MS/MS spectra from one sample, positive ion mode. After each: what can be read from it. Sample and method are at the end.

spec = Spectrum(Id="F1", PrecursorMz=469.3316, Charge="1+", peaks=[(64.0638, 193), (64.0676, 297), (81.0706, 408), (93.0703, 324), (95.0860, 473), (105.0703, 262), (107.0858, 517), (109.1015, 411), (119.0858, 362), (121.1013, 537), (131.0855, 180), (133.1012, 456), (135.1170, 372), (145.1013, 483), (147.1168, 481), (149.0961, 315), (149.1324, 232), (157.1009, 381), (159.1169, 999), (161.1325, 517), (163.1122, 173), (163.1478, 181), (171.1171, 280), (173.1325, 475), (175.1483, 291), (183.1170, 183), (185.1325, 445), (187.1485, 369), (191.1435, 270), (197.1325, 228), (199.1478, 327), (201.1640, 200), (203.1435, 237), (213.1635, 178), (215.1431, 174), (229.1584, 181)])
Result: Level 3: C30H44O4 | [M+H]+ | CC1(C(=O)O)CCC2(C)CCC3(C)C(=C2C1)CC(=O)C1C2(C)CCC(=O)C(C)(C)C2CCC13C or isomer. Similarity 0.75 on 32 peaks. Elutes at 2.9 min.
Peaks: m/z 81.0706 C6H9+; m/z 93.0703 C7H9+; m/z 95.0860 C7H11+; m/z 105.0703 C8H9+; m/z 107.0858 C8H11+; m/z 109.1015 C8H13+; m/z 119.0858 C9H11+; m/z 149.0961 C10H13O+; m/z 157.1009 C12H13+; m/z 163.1122 C11H15O+; m/z 171.1171 C13H15+; m/z 197.1325 C15H17+; m/z 199.1478 C15H19+; m/z 215.1431 C15H19O+

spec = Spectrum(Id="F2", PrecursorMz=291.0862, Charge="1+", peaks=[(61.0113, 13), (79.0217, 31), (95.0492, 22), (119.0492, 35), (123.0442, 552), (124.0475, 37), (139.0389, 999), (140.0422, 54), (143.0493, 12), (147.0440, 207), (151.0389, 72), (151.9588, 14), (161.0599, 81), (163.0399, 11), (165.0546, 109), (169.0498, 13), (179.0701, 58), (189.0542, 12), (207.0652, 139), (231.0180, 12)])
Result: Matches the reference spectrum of epicatechin. Formula C15H14O6, ion [M+H]+, structure Oc1cc(O)c2c(c1)OC(c1ccc(O)c(O)c1)C(O)C2. The isomer 3`,4,4`,5,7-Pentahydroxyflavan (Oc1cc(O)c2c(c1)OC(c1ccc(O)c(O)c1)CC2O) fits about as well. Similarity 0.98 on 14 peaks. Elutes at 1.3 min.
Peaks: m/z 95.0492 C6H7O+; m/z 119.0492 C8H7O+; m/z 123.0442 C7H7O2+; m/z 139.0389 C7H7O3+; m/z 143.0493 C10H7O+; m/z 147.0440 C9H7O2+; m/z 151.0389 C8H7O3+; m/z 161.0599 C10H9O2+; m/z 163.0399 C9H7O3+; m/z 165.0546 C9H9O3+; m/z 169.0498 C8H9O4+; m/z 179.0701 C10H11O3+; m/z 189.0542 C11H9O3+; m/z 207.0652 C11H11O4+ loss of C4H4O2

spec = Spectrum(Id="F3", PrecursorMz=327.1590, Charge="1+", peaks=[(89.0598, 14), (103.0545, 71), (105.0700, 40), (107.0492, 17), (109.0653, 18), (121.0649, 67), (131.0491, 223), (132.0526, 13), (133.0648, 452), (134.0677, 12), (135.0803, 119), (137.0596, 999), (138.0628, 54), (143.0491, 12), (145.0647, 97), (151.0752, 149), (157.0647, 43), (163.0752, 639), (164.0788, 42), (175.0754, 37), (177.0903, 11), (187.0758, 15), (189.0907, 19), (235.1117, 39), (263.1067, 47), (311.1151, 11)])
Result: Secoisolariciresinol, C20H26O6, [M+H-2H2O]+, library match (level 2). SMILES COc1cc(CC(CO)C(CO)Cc2ccc(O)c(OC)c2)ccc1O. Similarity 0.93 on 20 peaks. Elutes at 1.8 min.
Peaks: m/z 103.0545 C8H7+; m/z 105.0700 C8H9+; m/z 107.0492 C7H7O+ hydroxybenzyl; m/z 109.0653 C7H9O+; m/z 121.0649 C8H9O+; m/z 131.0491 C9H7O+; m/z 133.0648 C9H9O+; m/z 135.0803 C9H11O+; m/z 137.0596 C8H9O2+ (*Cc1ccc(O)c(OC)c1); m/z 143.0491 C10H7O+; m/z 145.0647 C10H9O+; m/z 151.0752 C9H11O2+; m/z 157.0647 C11H9O+; m/z 163.0752 C10H11O2+; m/z 175.0754 C11H11O2+; m/z 177.0903 C11H13O2+; m/z 187.0758 C12H11O2+; m/z 189.0907 C12H13O2+; m/z 235.1117 C17H15O+ loss of C3H8O3; m/z 263.1067 C18H15O2+ loss of C2H8O2

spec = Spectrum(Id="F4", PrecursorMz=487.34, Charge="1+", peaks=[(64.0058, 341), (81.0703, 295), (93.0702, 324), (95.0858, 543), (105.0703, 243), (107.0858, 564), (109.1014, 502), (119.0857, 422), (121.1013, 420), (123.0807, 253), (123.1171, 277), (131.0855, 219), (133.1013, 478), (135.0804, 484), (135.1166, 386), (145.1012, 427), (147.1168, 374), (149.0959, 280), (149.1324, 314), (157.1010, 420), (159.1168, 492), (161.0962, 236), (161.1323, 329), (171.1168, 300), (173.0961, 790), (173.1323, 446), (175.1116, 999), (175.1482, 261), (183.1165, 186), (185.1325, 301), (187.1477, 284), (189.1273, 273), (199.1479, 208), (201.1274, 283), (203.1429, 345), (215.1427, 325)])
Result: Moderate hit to 11-Anhydro-16-oxoalisol A, CC(CC(O)C(O)C(C)(C)O)C1=C2C=CC3C4(C)CCC(=O)C(C)(C)C4CCC3(C)C2(C)CC1=O; C30H46O5 as [M+H]+. The formula is firmer than the structure. Elutes at 3.3 min.
Peaks: m/z 81.0703 C6H9+; m/z 93.0702 C7H9+; m/z 95.0858 C7H11+; m/z 105.0703 C8H9+; m/z 107.0858 C8H11+; m/z 109.1014 C8H13+; m/z 119.0857 C9H11+; m/z 123.0807 C8H11O+; m/z 135.0804 C9H11O+; m/z 149.0959 C10H13O+; m/z 157.1010 C12H13+; m/z 161.0962 C11H13O+; m/z 171.1168 C13H15+; m/z 173.0961 C12H13O+; m/z 175.1116 C12H15O+; m/z 183.1165 C14H15+; m/z 185.1325 C14H17+; m/z 189.1273 C13H17O+; m/z 199.1479 C15H19+; m/z 201.1274 C14H17O+; m/z 203.1429 C14H19O+; m/z 215.1427 C15H19O+

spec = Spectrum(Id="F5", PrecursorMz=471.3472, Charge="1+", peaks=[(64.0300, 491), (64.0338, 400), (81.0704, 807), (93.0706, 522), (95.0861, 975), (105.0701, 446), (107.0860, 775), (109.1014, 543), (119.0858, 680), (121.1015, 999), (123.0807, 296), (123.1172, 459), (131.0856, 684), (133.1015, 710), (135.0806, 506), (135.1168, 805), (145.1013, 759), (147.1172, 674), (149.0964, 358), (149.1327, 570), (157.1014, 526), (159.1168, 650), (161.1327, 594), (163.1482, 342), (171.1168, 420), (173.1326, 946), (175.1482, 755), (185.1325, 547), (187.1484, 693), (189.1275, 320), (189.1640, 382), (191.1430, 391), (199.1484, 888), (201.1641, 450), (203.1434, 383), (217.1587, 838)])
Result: [M+H]+ of C30H46O4. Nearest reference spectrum Enoxolone, CC1(C(=O)O)CCC2(C)CCC3(C)C(=C2C1)CC(=O)C1C2(C)CCC(O)C(C)(C)C2CCC13C; the fit is partial, so an isomer is as likely. The spectrum does not separate it from Machaerogenin (CC1(CO)CC2C3=CCC4C5(C)CCC(O)C(C)(C)C5CCC4(C)C3(C)CCC23CC1OC3=O). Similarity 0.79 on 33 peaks. Elutes at 3.3 min.
Peaks: m/z 81.0704 C6H9+; m/z 93.0706 C7H9+; m/z 95.0861 C7H11+; m/z 105.0701 C8H9+; m/z 107.0860 C8H11+; m/z 109.1014 C8H13+; m/z 119.0858 C9H11+; m/z 123.0807 C8H11O+; m/z 135.0806 C9H11O+; m/z 149.0964 C10H13O+; m/z 157.1014 C12H13+; m/z 171.1168 C13H15+; m/z 189.1640 C14H21+; m/z 199.1484 C15H19+; m/z 217.1587 C15H21O+

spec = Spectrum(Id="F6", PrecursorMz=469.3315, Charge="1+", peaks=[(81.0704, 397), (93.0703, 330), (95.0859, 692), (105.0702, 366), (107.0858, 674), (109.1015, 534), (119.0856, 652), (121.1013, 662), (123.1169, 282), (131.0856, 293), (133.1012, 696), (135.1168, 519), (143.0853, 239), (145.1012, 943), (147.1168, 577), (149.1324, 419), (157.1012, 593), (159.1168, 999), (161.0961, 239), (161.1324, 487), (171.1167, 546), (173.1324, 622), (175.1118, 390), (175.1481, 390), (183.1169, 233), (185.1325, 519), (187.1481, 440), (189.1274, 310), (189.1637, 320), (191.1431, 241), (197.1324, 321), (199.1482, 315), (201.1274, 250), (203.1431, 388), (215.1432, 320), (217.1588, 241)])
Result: Level 3: C30H44O4 | [M+H]+ | CC1(C(=O)O)CCC2(C)CCC3(C)C(=C2C1)CC(=O)C1C2(C)CCC(=O)C(C)(C)C2CCC13C or isomer. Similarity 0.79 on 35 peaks. Elutes at 3.0 min.
Peaks: m/z 81.0704 C6H9+; m/z 93.0703 C7H9+; m/z 95.0859 C7H11+; m/z 105.0702 C8H9+; m/z 107.0858 C8H11+; m/z 109.1015 C8H13+; m/z 119.0856 C9H11+; m/z 157.1012 C12H13+; m/z 161.0961 C11H13O+; m/z 171.1167 C13H15+; m/z 175.1118 C12H15O+; m/z 189.1637 C14H21+; m/z 197.1324 C15H17+; m/z 199.1482 C15H19+; m/z 215.1432 C15H19O+; m/z 217.1588 C15H21O+

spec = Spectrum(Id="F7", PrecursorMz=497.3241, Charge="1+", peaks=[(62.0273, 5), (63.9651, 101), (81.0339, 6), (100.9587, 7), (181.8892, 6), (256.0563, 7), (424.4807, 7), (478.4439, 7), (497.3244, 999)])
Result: No annotation. Elutes at 3.2 min.

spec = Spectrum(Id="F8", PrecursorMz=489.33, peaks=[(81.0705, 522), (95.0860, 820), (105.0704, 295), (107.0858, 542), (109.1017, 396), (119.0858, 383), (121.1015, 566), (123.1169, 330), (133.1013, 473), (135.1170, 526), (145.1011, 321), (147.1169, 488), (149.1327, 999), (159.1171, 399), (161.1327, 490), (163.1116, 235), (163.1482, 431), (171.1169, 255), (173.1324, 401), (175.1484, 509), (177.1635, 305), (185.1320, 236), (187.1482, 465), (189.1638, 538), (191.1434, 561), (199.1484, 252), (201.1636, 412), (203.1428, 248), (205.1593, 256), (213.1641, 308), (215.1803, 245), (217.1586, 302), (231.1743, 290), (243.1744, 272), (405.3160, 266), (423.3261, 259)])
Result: No annotation. Elutes at 2.9 min.

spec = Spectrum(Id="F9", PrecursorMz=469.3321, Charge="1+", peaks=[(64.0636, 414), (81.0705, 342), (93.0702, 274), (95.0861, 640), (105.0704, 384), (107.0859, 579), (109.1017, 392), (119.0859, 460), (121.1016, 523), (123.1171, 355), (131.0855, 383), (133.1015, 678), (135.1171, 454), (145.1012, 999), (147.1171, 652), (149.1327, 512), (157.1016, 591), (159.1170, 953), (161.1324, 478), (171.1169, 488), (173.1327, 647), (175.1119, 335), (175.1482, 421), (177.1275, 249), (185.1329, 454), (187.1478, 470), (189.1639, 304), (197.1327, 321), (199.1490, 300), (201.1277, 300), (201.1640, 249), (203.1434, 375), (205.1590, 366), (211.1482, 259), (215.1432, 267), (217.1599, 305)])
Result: Level 3: C30H44O4 | [M+H]+ | CC1(C(=O)O)CCC2(C)CCC3(C)C(=C2C1)CC(=O)C1C2(C)CCC(=O)C(C)(C)C2CCC13C or isomer. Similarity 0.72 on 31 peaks. Elutes at 3.0 min.
Peaks: m/z 81.0705 C6H9+; m/z 93.0702 C7H9+; m/z 95.0861 C7H11+; m/z 105.0704 C8H9+; m/z 107.0859 C8H11+; m/z 109.1017 C8H13+; m/z 119.0859 C9H11+; m/z 157.1016 C12H13+; m/z 171.1169 C13H15+; m/z 175.1119 C12H15O+; m/z 177.1275 C12H17O+; m/z 189.1639 C14H21+; m/z 197.1327 C15H17+; m/z 199.1490 C15H19+; m/z 215.1432 C15H19O+; m/z 217.1599 C15H21O+

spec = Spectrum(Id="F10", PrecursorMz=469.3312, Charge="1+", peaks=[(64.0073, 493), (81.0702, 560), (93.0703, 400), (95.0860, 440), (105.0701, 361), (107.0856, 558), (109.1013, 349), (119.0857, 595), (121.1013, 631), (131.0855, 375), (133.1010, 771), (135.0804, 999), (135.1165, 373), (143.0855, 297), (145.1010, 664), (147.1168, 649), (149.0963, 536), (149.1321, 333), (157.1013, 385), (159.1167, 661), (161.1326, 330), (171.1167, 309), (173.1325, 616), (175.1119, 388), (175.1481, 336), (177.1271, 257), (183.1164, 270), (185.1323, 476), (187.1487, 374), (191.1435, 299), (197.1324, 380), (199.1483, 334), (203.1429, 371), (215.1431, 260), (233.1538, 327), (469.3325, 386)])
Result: C30H44O4, [M+H]+: CC1(C(=O)O)CCC2(C)CCC3(C)C(=C2C1)CC(=O)C1C2(C)CCC(=O)C(C)(C)C2CCC13C or an isomer (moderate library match). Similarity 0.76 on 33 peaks. Elutes at 3.3 min.
Peaks: m/z 81.0702 C6H9+; m/z 93.0703 C7H9+; m/z 95.0860 C7H11+; m/z 105.0701 C8H9+; m/z 107.0856 C8H11+; m/z 109.1013 C8H13+; m/z 119.0857 C9H11+; m/z 135.0804 C9H11O+; m/z 149.0963 C10H13O+; m/z 157.1013 C12H13+; m/z 171.1167 C13H15+; m/z 175.1119 C12H15O+; m/z 177.1271 C12H17O+; m/z 197.1324 C15H17+; m/z 199.1483 C15H19+; m/z 215.1431 C15H19O+; m/z 469.3325 C30H45O4+ (precursor)

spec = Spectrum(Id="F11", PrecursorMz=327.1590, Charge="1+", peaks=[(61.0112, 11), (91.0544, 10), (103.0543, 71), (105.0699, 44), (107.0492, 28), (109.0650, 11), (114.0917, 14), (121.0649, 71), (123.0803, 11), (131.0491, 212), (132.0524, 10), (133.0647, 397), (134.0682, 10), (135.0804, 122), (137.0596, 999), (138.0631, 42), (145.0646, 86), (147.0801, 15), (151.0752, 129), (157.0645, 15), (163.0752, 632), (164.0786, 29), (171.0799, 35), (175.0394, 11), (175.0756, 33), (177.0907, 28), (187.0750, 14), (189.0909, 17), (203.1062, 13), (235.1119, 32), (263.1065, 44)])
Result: Level 2: Secoisolariciresinol | C20H26O6 | [M+H-2H2O]+ | COc1cc(CC(CO)C(CO)Cc2ccc(O)c(OC)c2)ccc1O. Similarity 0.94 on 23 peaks. Elutes at 2.1 min.
Peaks: m/z 91.0544 C7H7+ benzyl/tropylium; m/z 103.0543 C8H7+; m/z 105.0699 C8H9+; m/z 107.0492 C7H7O+ hydroxybenzyl; m/z 109.0650 C7H9O+; m/z 121.0649 C8H9O+; m/z 123.0803 C8H11O+; m/z 131.0491 C9H7O+; m/z 133.0647 C9H9O+; m/z 135.0804 C9H11O+; m/z 137.0596 C8H9O2+ (*Cc1ccc(O)c(OC)c1); m/z 145.0646 C10H9O+; m/z 147.0801 C10H11O+; m/z 151.0752 C9H11O2+; m/z 157.0645 C11H9O+; m/z 163.0752 C10H11O2+; m/z 171.0799 C12H11O+; m/z 175.0756 C11H11O2+; m/z 177.0907 C11H13O2+; m/z 187.0750 C12H11O2+; m/z 189.0909 C12H13O2+; m/z 203.1062 C13H15O2+; m/z 235.1119 C17H15O+ loss of C3H8O3; m/z 263.1065 C18H15O2+ loss of C2H8O2

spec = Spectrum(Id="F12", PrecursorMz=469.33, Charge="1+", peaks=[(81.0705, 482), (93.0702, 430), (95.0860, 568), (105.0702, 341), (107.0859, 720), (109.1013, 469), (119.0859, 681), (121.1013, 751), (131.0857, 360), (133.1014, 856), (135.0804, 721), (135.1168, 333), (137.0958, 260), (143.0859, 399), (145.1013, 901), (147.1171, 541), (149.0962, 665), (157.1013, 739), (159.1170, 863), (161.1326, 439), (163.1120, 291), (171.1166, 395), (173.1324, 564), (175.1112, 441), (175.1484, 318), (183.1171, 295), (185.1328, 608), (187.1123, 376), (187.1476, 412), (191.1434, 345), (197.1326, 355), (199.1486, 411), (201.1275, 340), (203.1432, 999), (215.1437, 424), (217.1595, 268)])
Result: Formula only (level 4): C30H44O4, [M+H]+. Elutes at 3.2 min.
Peaks: m/z 81.0705 C6H9+; m/z 93.0702 C7H9+; m/z 95.0860 C7H11+; m/z 105.0702 C8H9+; m/z 107.0859 C8H11+; m/z 109.1013 C8H13+; m/z 119.0859 C9H11+; m/z 135.0804 C9H11O+; m/z 137.0958 C9H13O+; m/z 143.0859 C11H11+; m/z 149.0962 C10H13O+; m/z 157.1013 C12H13+; m/z 163.1120 C11H15O+; m/z 171.1166 C13H15+; m/z 175.1112 C12H15O+; m/z 183.1171 C14H15+; m/z 185.1328 C14H17+; m/z 187.1123 C13H15O+; m/z 191.1434 C13H19O+; m/z 197.1326 C15H17+; m/z 199.1486 C15H19+; m/z 201.1275 C14H17O+; m/z 203.1432 C14H19O+; m/z 215.1437 C15H19O+; m/z 217.1595 C15H21O+

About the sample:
Organism or sample type: Euphorbiaceae
Instrument: Q-Exactive Plus
Preparation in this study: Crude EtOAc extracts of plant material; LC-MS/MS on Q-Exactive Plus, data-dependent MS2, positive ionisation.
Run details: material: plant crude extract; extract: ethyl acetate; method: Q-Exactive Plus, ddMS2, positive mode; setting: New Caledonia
Study: New Caledonian Euphorbiaceae part2
